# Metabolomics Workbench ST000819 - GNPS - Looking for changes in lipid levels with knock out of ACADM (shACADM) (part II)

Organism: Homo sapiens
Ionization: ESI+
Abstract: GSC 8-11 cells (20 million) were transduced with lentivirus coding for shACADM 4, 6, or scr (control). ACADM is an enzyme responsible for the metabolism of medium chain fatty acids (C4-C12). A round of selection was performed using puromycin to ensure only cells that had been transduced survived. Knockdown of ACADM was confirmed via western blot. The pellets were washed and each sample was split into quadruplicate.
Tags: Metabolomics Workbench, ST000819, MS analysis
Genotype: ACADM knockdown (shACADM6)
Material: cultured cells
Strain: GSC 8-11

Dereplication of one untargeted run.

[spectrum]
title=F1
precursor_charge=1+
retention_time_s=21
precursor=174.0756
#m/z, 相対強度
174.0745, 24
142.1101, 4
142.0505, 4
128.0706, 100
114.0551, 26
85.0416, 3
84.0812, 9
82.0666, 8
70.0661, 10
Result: Ion formula probably C7H12NO4+. Another ion of the same compound would help confirm this. (p = 0.58).
Peak assignments: m/z 70.0661 C4H8N+ | m/z 84.0812 C5H10N+ loss of C2H2O4 | m/z 114.0551 C5H8NO2+ loss of C2H4O2 | m/z 128.0706 C6H10NO2+ loss of CH2O2 | m/z 142.0505 C6H8NO3+ loss of CH4O | m/z 174.0745 C7H12NO4+ (precursor)

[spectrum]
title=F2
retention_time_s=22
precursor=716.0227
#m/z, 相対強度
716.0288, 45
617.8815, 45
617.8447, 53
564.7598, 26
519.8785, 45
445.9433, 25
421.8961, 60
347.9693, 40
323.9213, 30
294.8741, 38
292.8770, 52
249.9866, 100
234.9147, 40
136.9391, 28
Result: No annotation.

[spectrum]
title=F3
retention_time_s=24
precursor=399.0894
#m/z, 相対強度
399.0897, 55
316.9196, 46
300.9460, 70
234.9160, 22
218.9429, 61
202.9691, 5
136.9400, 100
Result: Not annotated.

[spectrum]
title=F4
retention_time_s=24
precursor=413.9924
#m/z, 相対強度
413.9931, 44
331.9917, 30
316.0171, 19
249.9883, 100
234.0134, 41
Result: Unassigned.

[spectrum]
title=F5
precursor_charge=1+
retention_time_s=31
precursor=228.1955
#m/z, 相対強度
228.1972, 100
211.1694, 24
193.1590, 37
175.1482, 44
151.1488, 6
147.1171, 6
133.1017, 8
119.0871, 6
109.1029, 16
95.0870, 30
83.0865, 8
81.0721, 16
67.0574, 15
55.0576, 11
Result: The ion is C13H26NO2+. Likely class: Fatty Acyls. (p = 1.00).
Peak assignments: m/z 83.0865 C6H11+ | m/z 133.1017 C10H13+ loss of C3H13NO2 | m/z 147.1171 C11H15+ loss of C2H11NO2 | m/z 151.1488 C11H19+ loss of C2H7NO2 | m/z 175.1482 C13H19+ loss of 2 H2O + NH3 | m/z 193.1590 C13H21O+ loss of H2O + NH3 | m/z 211.1694 C13H23O2+ loss of NH3 | m/z 228.1972 C13H26NO2+ (precursor)
